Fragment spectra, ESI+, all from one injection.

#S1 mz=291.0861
139.039 100 C7H7O3+
123.044 49 C7H7O2+
147.044 15 C9H7O2+
165.055 15 C9H9O3+
207.065 7 C11H11O4+
161.060 4 C10H9O2+
291.087 4 C15H15O6+ precursor
237.113 3
95.050 3 C6H7O+
179.070 3 C10H11O3+
255.122 3
130.086 3
109.065 2
151.039 2 C8H7O3+
Call: [M+H]+ of epicatechin (C15H14O6); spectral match. C1(c2ccc(O)c(O)c2)Oc2cc(O)cc(O)c2CC1O Ambiguous: 3`,4,4`,5,7-Pentahydroxyflavan (Oc1cc(O)c2c(c1)OC(c1ccc(O)c(O)c1)CC2O) fits too. Class: Phenylpropanoids and polyketides > Flavonoids. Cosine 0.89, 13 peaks. Observed at 1.4 min.

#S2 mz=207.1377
149.096 100 C10H13O+
207.136 49 C13H19O2+ precursor
84.960 26
161.012 22
190.123 21
109.065 18 C7H9O+
107.086 16 C8H11+
123.081 14
155.107 14 C9H15O2+
93.070 12 C7H9+
189.127 12 C13H17O+
147.117 12 C11H15+
161.096 12 C11H13O+
143.997 12
Call: Likely formula C13H18O2 ([M+H]+, ion C13H19O2+). Observed at 1.4 min.

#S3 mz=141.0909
97.065 100 C6H9O+
81.070 86 C6H9+
95.086 61 C7H11+
85.029 43 C4H5O2+
123.080 35
141.091 25 C8H13O2+ precursor
55.018 10 C3H3O+
67.055 9 C5H7+
95.049 8 C6H7O+
79.054 7 C6H7+
57.034 7 C3H5O+
99.080 6 C6H11O+
56.965 6
55.055 4 C4H7+
Call: Ion formula C8H13O2+; adduct and structure open. Observed at 1.4 min.

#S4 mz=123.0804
79.018 100 C5H3O+
88.023 60
123.081 55
95.086 39 C7H11+
81.070 35 C6H9+
56.965 27
67.055 22 C5H7+
107.073 18
70.013 13
94.065 13
79.054 12 C6H7+
95.049 9 C6H7O+
93.070 8 C7H9+
105.070 7 C8H9+
Call: Likely formula C8H10O ([M+H]+, ion C8H11O+). Observed at 1.4 min.

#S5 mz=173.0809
137.060 100 C8H9O2+
109.065 76 C7H9O+
81.070 43 C6H9+
127.075 30 C7H11O2+
111.044 28 C6H7O2+
155.070 18 C8H11O3+
155.107 12
173.081 10 C8H13O4+ precursor
97.065 10 C6H9O+
156.102 9
93.070 7 C7H9+
95.086 6 C7H11+
85.065 6 C5H9O+
99.044 5 C5H7O2+
Call: Ion formula C8H13O4+; adduct and structure open. Observed at 1.4 min.

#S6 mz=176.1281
141.091 100 C8H13O2+
123.081 28
97.065 19 C6H9O+
95.086 15 C7H11+
81.070 14 C6H9+
85.029 4 C4H5O2+
142.095 4
125.003 3
159.102 2
128.951 2
146.961 2
99.081 2
157.105 1
56.965 1
Call: Likely formula C8H14O3 ([M+NH4]+, ion C8H18NO3+). Observed at 1.4 min.

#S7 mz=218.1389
183.102 100 C10H15O3+
99.044 30 C5H7O2+
165.091 25 C10H13O2+
155.107 13 C9H15O2+
123.080 7
127.075 7 C7H11O2+
137.096 6 C9H13O+
141.091 5 C8H13O2+
184.105 4
125.060 4
95.086 3
147.080 3
119.086 2
93.070 2
Call: Likely formula C10H16O4 ([M+NH4]+, ion C10H20NO4+). Observed at 1.5 min.
Candidates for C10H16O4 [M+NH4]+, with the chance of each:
6,9-dioxo-decanoic acid, CC(=O)CCC(=O)CCCCC(=O)O 18%
not listed 82%

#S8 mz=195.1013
135.080 100 C9H11O+
149.096 92 C10H13O+
195.101 85 C11H15O3+ precursor
107.086 67 C8H11+
121.101 51
177.091 45 C11H13O2+
93.070 43 C7H9+
135.044 35 C8H7O2+
131.086 32 C10H11+
109.065 24 C7H9O+
95.049 24 C6H7O+
89.060 22
177.140 19
81.070 18 C6H9+
Call: C11H15O3+ fits the precursor and fragments; [M+H]+ of C11H14O3. Structure not assigned. Observed at 1.5 min.

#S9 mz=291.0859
139.039 100 C7H7O3+
123.044 52 C7H7O2+
147.044 18 C9H7O2+
165.055 17 C9H9O3+
207.065 10 C11H11O4+
291.086 5 C15H15O6+ precursor
161.060 5 C10H9O2+
130.050 4
151.039 3 C8H7O3+
179.070 3 C10H11O3+
140.042 2
119.049 2 C8H7O+
95.049 2 C6H7O+
176.055 2
Call: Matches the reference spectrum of epicatechin. Formula C15H14O6, ion [M+H]+, structure Oc1cc(O)c2c(c1)OC(c1ccc(O)c(O)c1)C(O)C2. Could also be 3`,4,4`,5,7-Pentahydroxyflavan (Oc1cc(O)c2c(c1)OC(c1ccc(O)c(O)c1)CC2O). Class: Phenylpropanoids and polyketides > Flavonoids. Observed at 1.6 min.

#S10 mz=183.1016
125.060 100 C7H9O2+
99.044 86 C5H7O2+
165.091 73 C10H13O2+
137.096 59 C9H13O+
123.080 57
183.102 51 C10H15O3+ precursor
97.065 49 C6H9O+
93.070 41 C7H9+
95.086 35 C7H11+
155.107 24 C9H15O2+
147.080 20 C10H11O+
119.086 20 C9H11+
127.075 16 C7H11O2+
71.049 14 C4H7O+
Call: Ion formula C10H15O3+; adduct and structure open. Possibly formed in the source. Observed at 1.6 min.

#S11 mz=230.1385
95.049 100 C6H7O+
153.091 43 C9H13O2+
135.081 41 C9H11O+
99.044 35 C5H7O2+
195.102 34 C11H15O3+
95.086 21 C7H11+
109.065 15 C7H9O+
93.070 15 C7H9+
85.065 14 C5H9O+
155.070 13 C8H11O3+
213.113 13 C11H17O4+
167.107 12 C10H15O2+
96.053 11
177.091 11 C11H13O2+
Call: Ion formula C11H20NO4+; adduct and structure open. Observed at 1.7 min.

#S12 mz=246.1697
95.049 100 C6H7O+
86.097 91
153.091 91 C9H13O2+
99.044 78 C5H7O2+
211.133 53 C12H19O3+
169.123 35 C10H17O2+
135.081 30 C9H11O+
109.065 30 C7H9O+
151.112 26 C10H15O+
193.123 25 C12H17O2+
211.098 16
132.029 15
175.112 13 C12H15O+
133.101 13
Call: Ion formula C12H24NO4+; adduct and structure open. Observed at 1.8 min.

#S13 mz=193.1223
135.081 100 C9H11O+
133.101 35
59.050 21 C3H7O+
93.070 19 C7H9+
105.070 16 C8H9+
175.112 14 C12H15O+
133.065 13 C9H9O+
107.086 12 C8H11+
193.122 12 C12H17O2+ precursor
161.060 9
147.081 9 C10H11O+
123.081 8
179.034 8
119.086 8 C9H11+
Call: Ion formula C12H17O2+; adduct and structure open. Observed at 1.8 min.

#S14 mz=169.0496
141.055 100 C7H9O3+
169.050 70 C8H9O4+ precursor
123.081 45
109.029 33 C6H5O2+
111.044 28 C6H7O2+
95.086 27
109.065 19
126.031 19 C6H6O3+•
99.044 18 C5H7O2+
151.076 15
141.091 15
81.070 13 C6H9+
125.060 13 C7H9O2+
151.039 8 C8H7O3+
Call: Likely formula C8H8O4 ([M+H]+, ion C8H9O4+). Observed at 1.8 min.
Candidates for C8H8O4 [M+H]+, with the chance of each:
2,6-Dimethoxyquinone, COC1=CC(=O)C=C(OC)C1=O 18%
2,5-Dimethoxy-1,4-benzoquinone, COC1=CC(=O)C(OC)=CC1=O 14%
4,5-dimethoxycyclohexa-3,5-diene-1,2-dione, COC1=CC(=O)C(=O)C=C1OC 5%
3,5-dimethoxycyclohexa-3,5-diene-1,2-dione, COC1=CC(=O)C(=O)C(OC)=C1 4%
not listed 59%

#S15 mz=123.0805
79.018 100 C5H3O+
95.049 72 C6H7O+
88.023 57
123.081 38
56.965 29
95.086 25 C7H11+
67.055 14 C5H7+
81.070 13 C6H9+
70.013 11
79.055 9 C6H7+
107.073 6
94.065 4
93.070 4 C7H9+
105.070 4
Call: Likely formula C8H10O ([M+H]+, ion C8H11O+). Observed at 1.8 min.

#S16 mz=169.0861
123.081 100
95.086 52 C7H11+
141.055 35
151.076 27 C9H11O2+
111.044 22 C6H7O2+
169.086 21 C9H13O3+ precursor
125.060 17 C7H9O2+
81.070 14 C6H9+
105.070 14 C8H9+
109.065 14 C7H9O+
79.054 13 C6H7+
99.044 12 C5H7O2+
109.029 12 C6H5O2+
141.091 11 C8H13O2+
Call: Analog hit: Terrein | CCCC1CC(=O)C(=O)C1=O | [M+H]+ | delta +14.0157 | +CH2. (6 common, 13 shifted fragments) That gives C9H12O3 ([M+H]+). The formula is firmer than the structure. Observed at 1.8 min.

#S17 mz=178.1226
178.123 100 C11H16NO+ precursor
119.049 49 C8H7O+
58.066 20 C3H8N+
91.054 13 C7H7+
84.015 7
151.039 7
133.101 7
147.044 6
93.020 5 C5H3NO+•
119.086 5 C9H11+
149.013 4
137.096 3 C9H13O+
160.076 3
71.086 3 C5H11+
Call: Ion formula C11H16NO+; adduct and structure open. Observed at 1.8 min.
Candidates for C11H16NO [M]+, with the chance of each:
(2-formylphenyl)methyl-trimethylazanium, C[N+](C)(C)Cc1ccccc1C=O 16%
trimethyl(phenacyl)azanium, C[N+](C)(C)CC(=O)c1ccccc1 9%
(3-formylphenyl)methyl-trimethylazanium, C[N+](C)(C)Cc1cccc(C=O)c1 6%
not listed 69%

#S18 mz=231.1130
158.097 100 C11H12N+
188.071 30 C11H10NO2+
214.087 28 C13H12NO2+
168.081 18 C12H10N+
231.113 17 C13H15N2O2+ precursor
130.065 16 C9H8N+ indolylmethyl (quinolinium)
146.060 12 C9H8NO+
144.081 8 C10H10N+
154.065 6 C11H8N+
99.044 6
74.024 6 C2H4NO2+
159.101 5
95.049 4
100.048 3
Call: Level 2: Tetrahydroharman-3-carboxylic acid | C13H14N2O2 | [M+H]+ | CC1NC(C(=O)O)Cc2c1[nH]c1ccccc21. (Alkaloids and derivatives / Harmala alkaloids). Observed at 1.8 min.

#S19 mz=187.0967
123.081 100
151.076 34 C9H11O2+
95.086 33 C7H11+
81.070 17 C6H9+
169.086 14 C9H13O3+
105.070 11 C8H9+
141.091 10 C8H13O2+
79.054 10 C6H7+
187.097 6 C9H15O4+ precursor
138.091 4
133.065 3
125.060 3
97.065 3
124.084 2
Call: Ion formula C9H15O4+; adduct and structure open. Observed at 1.9 min.

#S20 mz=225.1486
123.117 100 C9H15+
85.029 94 C4H5O2+
207.138 29 C13H19O2+
149.096 25 C10H13O+
95.049 22 C6H7O+
123.081 16
81.070 16 C6H9+
121.101 16
99.044 16 C5H7O2+
109.101 15 C8H13+
206.118 15
119.086 11 C9H11+
161.096 11 C11H13O+
109.065 11 C7H9O+
Call: Ion formula C13H21O3+; adduct and structure open. Observed at 1.9 min.

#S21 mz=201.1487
97.065 100 C6H9O+
99.081 84 C6H11O+
71.050 60 C4H7O+
183.138 55 C11H19O2+
95.086 51 C7H11+
73.065 45 C4H9O+
93.070 31 C7H9+
137.133 20 C10H17+
81.070 19 C6H9+
165.128 17 C11H17O+
147.117 13 C11H15+
153.128 13 C10H17O+
85.065 12 C5H9O+
111.081 10 C7H11O+
Call: Likely formula C11H20O3 ([M+H]+, ion C11H21O3+). Observed at 1.9 min.

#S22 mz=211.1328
99.044 100 C5H7O2+
95.049 44 C6H7O+
169.123 27 C10H17O2+
109.065 21 C7H9O+
153.091 17 C9H13O2+
135.081 13 C9H11O+
71.050 11 C4H7O+
151.112 10 C10H15O+
93.070 6 C7H9+
133.101 6
95.086 3
111.081 3
175.112 3
107.086 3
Call: Ion formula C12H19O3+; adduct and structure open. Observed at 1.9 min.

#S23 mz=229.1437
99.044 100 C5H7O2+
95.049 70 C6H7O+
169.123 35 C10H17O2+
153.091 31 C9H13O2+
109.065 27 C7H9O+
151.112 16 C10H15O+
135.081 15 C9H11O+
71.050 11 C4H7O+
211.133 11 C12H19O3+
133.101 8
93.070 7 C7H9+
193.123 6 C12H17O2+
95.086 5 C7H11+
175.112 5 C12H15O+
Call: Likely formula C12H20O4 ([M+H]+, ion C12H21O4+). Observed at 1.9 min.

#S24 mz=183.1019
125.060 100 C7H9O2+
165.091 88 C10H13O2+
97.065 74 C6H9O+
123.081 73
137.096 68 C9H13O+
99.044 56 C5H7O2+
113.964 52
95.086 51 C7H11+
93.070 51 C7H9+
183.102 44 C10H15O3+ precursor
81.070 39 C6H9+
151.052 36
99.081 34 C6H11O+
123.044 32 C7H7O2+
Call: Ion formula C10H15O3+; adduct and structure open. Observed at 1.9 min.

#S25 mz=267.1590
267.157 100 C15H23O4+ precursor
209.117 80 C12H17O3+
249.149 36 C15H21O3+
173.096 35 C12H13O+
109.065 34 C7H9O+
99.044 31 C5H7O2+
149.096 29 C10H13O+
167.107 29 C10H15O2+
231.138 28 C15H19O2+
191.107 28 C12H15O2+
123.081 25
189.128 23 C13H17O+
101.060 22 C5H9O2+
125.060 21 C7H9O2+
Call: Ion formula C15H23O4+; adduct and structure open. Observed at 2.0 min.

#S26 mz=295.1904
209.118 100 C12H17O3+
95.086 64 C7H11+
159.102 58 C8H15O3+
167.143 39 C11H19O+
149.133 37 C11H17+
125.060 37 C7H9O2+
261.133 35
141.091 32 C8H13O2+
71.050 27 C4H7O+
107.086 26 C8H11+
127.112 22 C8H15O+
121.101 22
93.070 20 C7H9+
163.112 18 C11H15O+
Call: Ion C17H27O4+; neutral C17H26O4, RDBE 5; structure open. Observed at 2.0 min.

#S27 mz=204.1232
123.080 100
187.097 70 C9H15O4+
141.091 36 C8H13O2+
169.086 29 C9H13O3+
151.076 28 C9H11O2+
95.086 20 C7H11+
81.070 18 C6H9+
105.070 7 C8H9+
79.054 7 C6H7+
188.100 3
124.084 3
101.023 3
170.089 1
Call: Ion formula C9H18NO4+; adduct and structure open. Observed at 2.0 min.

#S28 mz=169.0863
123.081 100
95.086 80 C7H11+
81.070 27 C6H9+
79.055 24 C6H7+
151.076 21 C9H11O2+
105.070 18 C8H9+
67.055 7 C5H7+
109.065 5 C7H9O+
169.087 4 C9H13O3+ precursor
141.091 4 C8H13O2+
111.081 4 C7H11O+
125.060 4
124.084 3
141.055 3
Call: Ion formula C9H13O3+; adduct and structure open. Observed at 2.0 min.

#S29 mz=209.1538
71.050 100 C4H7O+
151.112 97 C10H15O+
133.101 94
119.086 76 C9H11+
99.044 64 C5H7O2+
99.081 62 C6H11O+
131.086 55 C10H11+
123.081 52
93.070 50 C7H9+
173.133 49 C13H17+
105.070 48 C8H9+
107.086 45 C8H11+
153.091 42 C9H13O2+
209.153 40 C13H21O2+ precursor
Call: Ion formula C13H21O2+; adduct and structure open. Observed at 2.1 min.

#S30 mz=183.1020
123.081 100
107.049 63 C7H7O+
165.091 59 C10H13O2+
125.060 50 C7H9O2+
99.044 49 C5H7O2+
95.086 46 C7H11+
137.096 42 C9H13O+
119.086 40 C9H11+
147.081 34 C10H11O+
183.102 32 C10H15O3+ precursor
95.049 30 C6H7O+
93.070 29 C7H9+
113.964 24
81.070 23 C6H9+
Call: Ion formula C10H15O3+; adduct and structure open. Observed at 2.1 min.

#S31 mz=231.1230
83.086 100 C6H11+
175.097 69 C8H15O4+
111.081 52 C7H11O+
231.123 39 C11H19O5+ precursor
157.086 28 C8H13O3+
213.112 26 C11H17O4+
55.055 16 C4H7+
69.070 13 C5H9+
57.034 12
129.091 11 C7H13O2+
139.075 9 C8H11O2+
153.091 7
93.070 6 C7H9+
95.086 5 C7H11+
Call: Level 3: related to the [M+H]+ ion of Suberyl glycine, O=C(O)CCCCCCC(=O)NCC(=O)O, with +CH -N (-0.9952 Da). 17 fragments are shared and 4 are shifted. So [M+H]+ of C11H18O5. The scaffold is a hypothesis. Observed at 2.1 min.

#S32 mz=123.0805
79.018 100 C5H3O+
88.023 57
56.965 31
123.081 27
95.086 18 C7H11+
70.013 13
81.070 12 C6H9+
67.055 10 C5H7+
79.055 9 C6H7+
95.049 7 C6H7O+
105.070 3
93.070 3
97.029 2
107.073 2
Call: Likely formula C8H10O ([M+H]+, ion C8H11O+). Observed at 2.1 min.

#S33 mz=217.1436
97.101 100 C7H13+
217.144 79 C11H21O4+ precursor
55.055 62 C4H7+
125.096 56
107.086 41 C8H11+
79.055 39 C6H7+
83.086 37 C6H11+
57.034 26 C3H5O+
81.070 21 C6H9+
67.055 15 C5H7+
69.070 14 C5H9+
143.107 7 C8H15O2+
83.049 7 C5H7O+
153.091 6 C9H13O2+
Call: Ion formula C11H21O4+; adduct and structure open. Observed at 2.1 min.

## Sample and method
Organism: Homo sapiens
MS platform: Q Exactive
Method: C18 positive ESI, Q Exactive
Clinical group: healthy
Material: feces
Extract: ethanol-water (9:1)
Project: Amerindians UrbanizationGradient
Repository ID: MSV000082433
